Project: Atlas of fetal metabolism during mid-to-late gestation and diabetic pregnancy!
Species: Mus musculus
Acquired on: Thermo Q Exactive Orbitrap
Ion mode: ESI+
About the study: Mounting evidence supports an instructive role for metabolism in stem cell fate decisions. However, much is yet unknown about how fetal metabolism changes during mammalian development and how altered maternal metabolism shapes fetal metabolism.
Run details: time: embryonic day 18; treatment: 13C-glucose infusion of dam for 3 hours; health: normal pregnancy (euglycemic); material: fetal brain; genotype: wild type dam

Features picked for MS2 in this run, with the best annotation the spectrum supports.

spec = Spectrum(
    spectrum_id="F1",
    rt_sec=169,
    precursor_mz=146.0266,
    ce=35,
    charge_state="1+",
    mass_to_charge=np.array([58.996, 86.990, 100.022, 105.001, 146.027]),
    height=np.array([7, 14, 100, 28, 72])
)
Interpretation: The ion is C5H8NO2S+. Class: Carboxylic acids and derivatives. Confidence 1.00.
Peak assignments: 58.996: C2H3S+ loss of C3H5NO2; 86.990: C3H3OS+ loss of C2H5NO; 100.022: C4H6NS+ loss of CH2O2; 105.001: C3H5O2S+ loss of C2H3N; 146.027: precursor

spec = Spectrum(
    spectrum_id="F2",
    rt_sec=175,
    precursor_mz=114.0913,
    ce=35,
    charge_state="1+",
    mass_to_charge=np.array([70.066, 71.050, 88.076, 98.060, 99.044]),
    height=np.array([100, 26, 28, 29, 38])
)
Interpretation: The ion is C6H12NO+. Confidence 0.96.
Peak assignments: 70.066: C4H8N+ loss of C2H4O; 71.050: C4H7O+ loss of C2H5N; 88.076: C4H10NO+ loss of C2H2; 98.060: C5H8NO+ loss of CH4

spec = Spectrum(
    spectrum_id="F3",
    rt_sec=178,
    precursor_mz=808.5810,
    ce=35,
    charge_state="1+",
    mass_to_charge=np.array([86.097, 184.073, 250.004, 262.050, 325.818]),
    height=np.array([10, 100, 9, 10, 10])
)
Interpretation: PC 38:5, C46H82NO8P, [M+H]+; phosphatidylcholine by its class-specific fragments.
Peak assignments: 86.097: C5H12N+; 184.073: C5H15NO4P+
